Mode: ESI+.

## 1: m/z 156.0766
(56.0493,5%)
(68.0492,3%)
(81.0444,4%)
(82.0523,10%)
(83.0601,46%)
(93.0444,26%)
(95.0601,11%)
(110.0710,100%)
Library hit: histidine; C6H9N3O2; [M+H]+; NC(Cc1cnc[nH]1)C(=O)O. Stereochemistry is not determined. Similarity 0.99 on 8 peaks. It comes off at 45 s.
Fragment ions: 56.0493: C3H6N+ | 68.0492: C4H6N+ loss of C2H4N2O2 | 81.0444: C4H5N2+ loss of C2H5NO2 | 83.0601: C4H7N2+ loss of C2H3NO2 | 93.0444: C5H5N2+ loss of CH5NO2 | 95.0601: C5H7N2+ loss of CH3NO2 | 110.0710: C5H8N3+ histidine immonium

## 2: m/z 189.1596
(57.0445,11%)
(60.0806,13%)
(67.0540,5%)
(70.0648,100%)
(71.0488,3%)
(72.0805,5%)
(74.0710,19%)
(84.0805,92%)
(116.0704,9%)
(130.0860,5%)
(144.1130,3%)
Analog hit: N6,N6-Dimethyllysine | CN(C)CCCCC(N)C(=O)O | [M+H]+ | delta +14.0157 | +CH2. Formula C9H20N2O2, [M+H]+. Treat the relationship as a lead only. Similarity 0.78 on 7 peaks. It comes off at 46 s.
Fragment ions: 60.0806: C3H10N+ | 67.0540: C5H7+ | 70.0648: C4H8N+ | 71.0488: C4H7O+ | 72.0805: C4H10N+ | 84.0805: C5H10N+

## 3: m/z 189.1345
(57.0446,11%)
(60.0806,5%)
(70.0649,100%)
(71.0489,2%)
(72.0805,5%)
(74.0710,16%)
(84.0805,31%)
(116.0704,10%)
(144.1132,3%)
C7H17N4O2+; most likely C7H16N4O2 as [M+H]+. No structure assigned. It comes off at 46 s.
Structure candidates for C7H16N4O2 [M+H]+, most likely first: N(5)-methyl-arginine, CN(CCCC(N)C(=O)O)C(=N)N, p=0.11 | other, p=0.89
Fragment ions: 57.0446: C2H5N2+ | 60.0806: C3H10N+ | 70.0649: C4H8N+ | 72.0805: C4H10N+ | 84.0805: C5H10N+ | 116.0704: C5H10NO2+ loss of C2H7N3

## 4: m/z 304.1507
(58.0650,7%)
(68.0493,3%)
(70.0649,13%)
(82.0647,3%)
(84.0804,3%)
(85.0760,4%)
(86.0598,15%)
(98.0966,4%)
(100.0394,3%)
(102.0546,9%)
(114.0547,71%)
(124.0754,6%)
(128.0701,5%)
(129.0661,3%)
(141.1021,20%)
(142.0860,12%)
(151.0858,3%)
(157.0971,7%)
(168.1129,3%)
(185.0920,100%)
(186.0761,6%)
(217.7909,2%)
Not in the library, but it fragments like Deoxymugineic acid (DMA) (O=C(O)C(O)CCNC(CCN1CCC1C(=O)O)C(=O)O) offset by -0.9840 = +HN -O. That gives C12H21N3O6 ([M+H]+). The link is tentative. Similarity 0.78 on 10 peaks. It comes off at 48 s.
Fragment ions: 70.0649: C4H8N+ | 84.0804: C5H10N+ | 85.0760: C4H9N2+ | 86.0598: C4H8NO+ | 102.0546: C4H8NO2+ | 114.0547: C5H8NO2+ | 128.0701: C6H10NO2+ | 129.0661: C5H9N2O2+ | 141.1021: C7H13N2O+ | 142.0860: C7H12NO2+ | 157.0971: C7H13N2O2+ | 168.1129: C8H14N3O+ | 185.0920: C8H13N2O3+ | 186.0761: C8H12NO4+

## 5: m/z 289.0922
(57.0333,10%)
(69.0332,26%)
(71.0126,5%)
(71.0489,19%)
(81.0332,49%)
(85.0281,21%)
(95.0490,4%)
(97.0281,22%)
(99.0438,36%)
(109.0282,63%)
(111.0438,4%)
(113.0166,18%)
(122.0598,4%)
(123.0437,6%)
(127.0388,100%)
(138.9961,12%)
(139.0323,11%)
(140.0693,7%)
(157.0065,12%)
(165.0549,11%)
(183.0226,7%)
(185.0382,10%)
Ion formula C12H17O8+; adduct and structure open. It comes off at 50 s.
Fragment ions: 57.0333: C3H5O+ | 69.0332: C4H5O+ | 71.0126: C3H3O2+ | 71.0489: C4H7O+ | 81.0332: C5H5O+ | 85.0281: C4H5O2+ | 97.0281: C5H5O2+ | 99.0438: C5H7O2+ | 109.0282: C6H5O2+ | 123.0437: C7H7O2+ | 127.0388: C6H7O3+ | 165.0549: C9H9O3+

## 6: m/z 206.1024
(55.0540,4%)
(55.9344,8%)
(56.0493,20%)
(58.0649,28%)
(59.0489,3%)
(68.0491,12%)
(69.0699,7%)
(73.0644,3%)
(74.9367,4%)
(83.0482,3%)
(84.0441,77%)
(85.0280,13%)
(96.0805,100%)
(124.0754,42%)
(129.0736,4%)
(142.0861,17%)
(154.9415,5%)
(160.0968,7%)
C8H16NO5+; most likely C8H15NO5 as [M+H]+. No structure assigned. It comes off at 53 s.
Structure candidates for C8H15NO5 [M+H]+, most likely first: 2-(2-hydroxypropylamino)pentanedioic acid, CC(O)CNC(CCC(=O)O)C(=O)O, p=0.19 | other, p=0.81
Fragment ions: 56.0493: C3H6N+ | 58.0649: C3H8N+ | 68.0491: C4H6N+ | 69.0699: C5H9+ | 84.0441: C4H6NO+ | 85.0280: C4H5O2+ | 96.0805: C6H10N+ | 124.0754: C7H10NO+ loss of CH6O4 | 142.0861: C7H12NO2+ loss of CH2O2 + H2O | 160.0968: C7H14NO3+ loss of CH2O2

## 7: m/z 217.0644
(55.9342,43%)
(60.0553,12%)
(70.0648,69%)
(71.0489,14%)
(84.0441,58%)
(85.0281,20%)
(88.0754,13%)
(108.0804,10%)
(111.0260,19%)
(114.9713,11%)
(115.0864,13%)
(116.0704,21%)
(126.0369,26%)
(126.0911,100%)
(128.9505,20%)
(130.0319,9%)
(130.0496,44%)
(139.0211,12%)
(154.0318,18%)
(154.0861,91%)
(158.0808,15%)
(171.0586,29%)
C8H13N2O3S+; most likely C8H12N2O3S as [M+H]+. No structure assigned. It comes off at 53 s.
Fragment ions: 70.0648: C4H8N+ | 71.0489: C4H7O+ | 84.0441: C4H6NO+ | 85.0281: C4H5O2+ | 88.0754: C4H10NO+ | 108.0804: C7H10N+ | 111.0260: C6H7S+ | 114.9713: C3HNO2S+• | 115.0864: C5H11N2O+ | 116.0704: C5H10NO2+ | 126.0369: C6H8NS+ loss of C2H5NO3 | 126.0911: C7H12NO+ loss of CHNO2S | 130.0319: C5H8NOS+ loss of C3H5NO2 | 130.0496: C5H8NO3+ loss of C3H5NS | 139.0211: C7H7OS+ loss of CH6N2O2 | 154.0318: C7H8NOS+ loss of CH5NO2 | 154.0861: C8H12NO2+ loss of HNOS | 158.0808: C7H12NO3+ loss of CHNS | 171.0586: C7H11N2OS+ loss of CH2O2

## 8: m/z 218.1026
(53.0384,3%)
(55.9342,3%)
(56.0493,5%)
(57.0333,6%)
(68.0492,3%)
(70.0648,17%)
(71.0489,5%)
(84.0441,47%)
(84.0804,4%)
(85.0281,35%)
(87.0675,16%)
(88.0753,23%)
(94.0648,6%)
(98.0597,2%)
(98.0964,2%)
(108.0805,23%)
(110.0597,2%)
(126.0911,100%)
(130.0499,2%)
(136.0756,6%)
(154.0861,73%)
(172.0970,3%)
C9H16NO5+; most likely C9H15NO5 as [M+H]+. No structure assigned. It comes off at 55 s.
Structure candidates for C9H15NO5 [M+H]+, most likely first: CC(=O)C(C)NC(CCC(=O)O)C(=O)O (in silico), p=0.18 | other, p=0.82
Fragment ions: 56.0493: C3H6N+ | 57.0333: C3H5O+ | 70.0648: C4H8N+ | 71.0489: C4H7O+ | 84.0441: C4H6NO+ | 85.0281: C4H5O2+ | 88.0753: C4H10NO+ | 94.0648: C6H8N+ | 108.0805: C7H10N+ | 126.0911: C7H12NO+ loss of C2H4O4 | 136.0756: C8H10NO+ loss of CH6O4 | 154.0861: C8H12NO2+ loss of CH2O2 + H2O

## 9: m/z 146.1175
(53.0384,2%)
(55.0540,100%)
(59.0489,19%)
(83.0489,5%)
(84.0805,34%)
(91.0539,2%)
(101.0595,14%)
Ion formula C7H16NO2+; adduct and structure open. It comes off at 55 s.
Fragment ions: 55.0540: C4H7+ loss of C3H9NO2 | 59.0489: C3H7O+ loss of C4H9NO | 83.0489: C5H7O+ loss of C2H9NO | 84.0805: C5H10N+ loss of C2H6O2 | 101.0595: C5H9O2+ loss of C2H7N

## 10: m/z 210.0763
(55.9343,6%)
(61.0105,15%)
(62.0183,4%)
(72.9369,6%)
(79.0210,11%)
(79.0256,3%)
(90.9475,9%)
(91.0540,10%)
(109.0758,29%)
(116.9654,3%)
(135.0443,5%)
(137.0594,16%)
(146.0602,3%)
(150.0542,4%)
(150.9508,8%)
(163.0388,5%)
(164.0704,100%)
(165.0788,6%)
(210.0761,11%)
C10H12NO4+; most likely C10H11NO4 as [M+H]+. No structure assigned. It comes off at 56 s.
Structure candidates for C10H11NO4 [M+H]+, most likely first: O=C(O)C1NCCc2cc(O)c(O)cc21, p=0.18 | O=C(O)C1Cc2cc(O)c(O)cc2CN1, p=0.11 | other, p=0.71
Fragment ions: 91.0540: C7H7+ | 135.0443: C8H7O2+ loss of C2H5NO2 | 137.0594: C8H9O2+ loss of C2H3NO2 | 163.0388: C9H7O3+ loss of CH5NO | 164.0704: C9H10NO2+ loss of CH2O2 | 210.0761: C10H12NO4+ (precursor)

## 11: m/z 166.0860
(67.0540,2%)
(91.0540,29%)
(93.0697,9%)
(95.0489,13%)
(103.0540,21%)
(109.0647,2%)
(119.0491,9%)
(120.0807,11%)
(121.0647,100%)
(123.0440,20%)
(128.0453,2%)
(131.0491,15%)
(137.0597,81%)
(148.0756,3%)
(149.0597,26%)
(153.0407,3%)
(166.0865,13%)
Ion formula C9H12NO2+; adduct and structure open. Likely class: Tetrahydroisoquinolines. It comes off at 56 s.
Fragment ions: 91.0540: C7H7+ loss of C2H5NO2 | 93.0697: C7H9+ loss of C2H3NO2 | 95.0489: C6H7O+ loss of C3H5NO | 103.0540: C8H7+ loss of CH5NO2 | 119.0491: C8H7O+ loss of CH5NO | 120.0807: C8H10N+ loss of CH2O2 | 121.0647: C8H9O+ loss of CH3NO | 123.0440: C7H7O2+ loss of C2H5N | 131.0491: C9H7O+ loss of H2O + NH3 | 137.0597: C8H9O2+ loss of CH3N | 149.0597: C9H9O2+ loss of NH3 | 166.0865: C9H12NO2+ (precursor)

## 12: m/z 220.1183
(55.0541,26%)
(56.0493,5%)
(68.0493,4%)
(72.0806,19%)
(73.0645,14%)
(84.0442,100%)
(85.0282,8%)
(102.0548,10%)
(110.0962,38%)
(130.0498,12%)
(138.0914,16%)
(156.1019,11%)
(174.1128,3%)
C9H18NO5+; most likely C9H17NO5 as [M+H]+. No structure assigned. It comes off at 58 s.
Fragment ions: 55.0541: C4H7+ | 56.0493: C3H6N+ | 72.0806: C4H10N+ | 73.0645: C4H9O+ | 84.0442: C4H6NO+ | 85.0282: C4H5O2+ | 102.0548: C4H8NO2+ | 110.0962: C7H12N+ | 130.0498: C5H8NO3+ loss of C4H10O2 | 138.0914: C8H12NO+ loss of CH6O4 | 156.1019: C8H14NO2+ loss of CH2O2 + H2O

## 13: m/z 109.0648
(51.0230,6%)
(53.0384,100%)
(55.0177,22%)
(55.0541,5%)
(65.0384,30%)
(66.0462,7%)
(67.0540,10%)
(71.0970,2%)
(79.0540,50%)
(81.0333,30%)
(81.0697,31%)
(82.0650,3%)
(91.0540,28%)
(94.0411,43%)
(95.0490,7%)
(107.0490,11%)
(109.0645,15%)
C7H9O+; most likely C7H8O as [M+H]+. No structure assigned. It comes off at 60 s.
Fragment ions: 51.0230: C4H3+ loss of C3H6O | 53.0384: C4H5+ loss of C3H4O | 55.0177: C3H3O+ loss of C4H6 | 55.0541: C4H7+ loss of C3H2O | 65.0384: C5H5+ loss of C2H4O | 67.0540: C5H7+ loss of C2H2O | 79.0540: C6H7+ loss of CH2O | 81.0333: C5H5O+ loss of C2H4 | 81.0697: C6H9+ loss of CO | 91.0540: C7H7+ loss of H2O | 94.0411: C6H6O+• | 95.0490: C6H7O+ loss of CH2 | 109.0645: C7H9O+ (precursor)

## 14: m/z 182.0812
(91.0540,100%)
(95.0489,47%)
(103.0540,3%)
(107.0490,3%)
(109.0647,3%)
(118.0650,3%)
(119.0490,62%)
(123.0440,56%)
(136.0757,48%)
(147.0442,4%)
Level 2: Tyrosine | C9H11NO3 | [M+H]+ | NC(Cc1ccc(O)cc1)C(=O)O. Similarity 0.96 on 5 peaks. It comes off at 61 s.
Fragment ions: 91.0540: C7H7+ benzyl/tropylium | 95.0489: C6H7O+ loss of C3H5NO2 | 119.0490: C8H7O+ loss of CH5NO2 | 123.0440: C7H7O2+ loss of C2H5NO | 136.0757: C8H10NO+ tyrosine immonium

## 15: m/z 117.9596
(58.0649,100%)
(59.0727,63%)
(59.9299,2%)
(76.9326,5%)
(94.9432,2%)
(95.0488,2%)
Unknown. It comes off at 66 s.

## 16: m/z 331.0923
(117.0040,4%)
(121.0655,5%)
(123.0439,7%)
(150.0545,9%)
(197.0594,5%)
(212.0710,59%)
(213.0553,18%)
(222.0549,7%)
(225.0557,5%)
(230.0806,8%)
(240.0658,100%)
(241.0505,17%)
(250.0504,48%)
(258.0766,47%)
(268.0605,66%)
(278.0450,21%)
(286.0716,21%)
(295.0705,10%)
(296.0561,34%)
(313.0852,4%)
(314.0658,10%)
C16H15N2O6+; most likely C16H14N2O6 as [M+H]+. No structure assigned. It comes off at 67 s.
Fragment ions: 121.0655: C8H9O+ | 123.0439: C7H7O2+ | 150.0545: C8H8NO2+ | 197.0594: C13H9O2+ | 212.0710: C13H10NO2+ | 222.0549: C14H8NO2+ | 230.0806: C13H12NO3+ | 240.0658: C14H10NO3+ loss of C2H5NO3 | 250.0504: C15H8NO3+ loss of CH7NO3 | 258.0766: C14H12NO4+ loss of C2H3NO2 | 268.0605: C15H10NO4+ loss of CH5NO2 | 286.0716: C15H12NO5+ loss of CH3NO | 295.0705: C16H11N2O4+ loss of 2 H2O | 314.0658: C16H12NO6+ loss of NH3

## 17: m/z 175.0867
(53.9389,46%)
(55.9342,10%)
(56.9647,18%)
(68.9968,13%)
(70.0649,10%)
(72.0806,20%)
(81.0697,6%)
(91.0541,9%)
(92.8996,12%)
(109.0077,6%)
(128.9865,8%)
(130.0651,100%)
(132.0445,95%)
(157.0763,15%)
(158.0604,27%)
Ion formula C10H11N2O+; adduct and structure open. Possibly formed in the source. It comes off at 71 s.
Fragment ions: 70.0649: C4H8N+ | 81.0697: C6H9+ loss of C4H2N2O | 91.0541: C7H7+ loss of C3H4N2O | 130.0651: C9H8N+ loss of CH3NO | 132.0445: C8H6NO+ loss of C2H5N | 157.0763: C10H9N2+ loss of H2O | 158.0604: C10H8NO+ loss of NH3

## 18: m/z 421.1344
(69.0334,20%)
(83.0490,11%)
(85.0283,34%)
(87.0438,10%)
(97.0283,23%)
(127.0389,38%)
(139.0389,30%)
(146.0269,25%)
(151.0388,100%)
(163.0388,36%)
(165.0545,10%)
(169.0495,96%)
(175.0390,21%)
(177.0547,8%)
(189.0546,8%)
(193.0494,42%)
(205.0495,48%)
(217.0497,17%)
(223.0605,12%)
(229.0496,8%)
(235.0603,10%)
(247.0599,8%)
Ion formula C17H25O12+; adduct and structure open. It comes off at 73 s.
Fragment ions: 69.0334: C4H5O+ | 83.0490: C5H7O+ | 85.0283: C4H5O2+ | 87.0438: C4H7O2+ | 97.0283: C5H5O2+ | 127.0389: C6H7O3+ | 139.0389: C7H7O3+ | 151.0388: C8H7O3+ | 163.0388: C9H7O3+ | 165.0545: C9H9O3+ | 169.0495: C8H9O4+ | 175.0390: C10H7O3+ | 177.0547: C10H9O3+ | 189.0546: C11H9O3+ | 193.0494: C10H9O4+ | 205.0495: C11H9O4+ | 217.0497: C12H9O4+ | 223.0605: C11H11O5+ | 229.0496: C13H9O4+

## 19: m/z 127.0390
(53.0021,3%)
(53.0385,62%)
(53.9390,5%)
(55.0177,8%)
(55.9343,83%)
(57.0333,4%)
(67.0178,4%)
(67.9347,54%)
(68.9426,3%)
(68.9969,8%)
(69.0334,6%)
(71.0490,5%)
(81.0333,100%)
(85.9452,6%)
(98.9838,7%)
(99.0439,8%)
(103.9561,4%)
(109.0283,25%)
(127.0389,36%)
Ion formula C6H7O3+; adduct and structure open. It comes off at 73 s.
Fragment ions: 53.0385: C4H5+ loss of C2H2O3 | 55.0177: C3H3O+ loss of C3H4O2 | 68.9969: C3HO2+ loss of C3H6O | 69.0334: C4H5O+ loss of C2H2O2 | 71.0490: C4H7O+ loss of C2O2 | 81.0333: C5H5O+ loss of CH2O2 | 99.0439: C5H7O2+ loss of CO | 109.0283: C6H5O2+ loss of H2O | 127.0389: C6H7O3+ (precursor)

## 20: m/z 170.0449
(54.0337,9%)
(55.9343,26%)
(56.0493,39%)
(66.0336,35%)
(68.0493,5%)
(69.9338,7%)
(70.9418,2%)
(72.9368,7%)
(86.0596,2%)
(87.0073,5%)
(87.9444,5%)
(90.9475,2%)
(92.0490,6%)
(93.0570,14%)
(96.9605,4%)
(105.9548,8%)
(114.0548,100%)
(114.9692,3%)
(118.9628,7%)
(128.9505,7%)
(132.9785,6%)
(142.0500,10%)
Ion formula C7H8NO4+; adduct and structure open. It comes off at 74 s.
Fragment ions: 54.0337: C3H4N+ | 56.0493: C3H6N+ | 66.0336: C4H4N+ | 68.0493: C4H6N+ | 87.0073: C3H3O3+ loss of C4H5NO | 92.0490: C6H6N+ loss of CH2O4 | 114.0548: C5H8NO2+ loss of C2O2 | 142.0500: C6H8NO3+ loss of CO

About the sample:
Source: Piper
Mass spectrometer: Orbitrap ID-X
Preparation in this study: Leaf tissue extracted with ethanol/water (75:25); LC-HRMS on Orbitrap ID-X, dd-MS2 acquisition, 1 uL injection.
Extract: ethanol/water 75:25
Material: leaf
Method: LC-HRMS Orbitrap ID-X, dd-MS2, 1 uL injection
Study: Piper Plants LC-HRMS Screening
Keywords: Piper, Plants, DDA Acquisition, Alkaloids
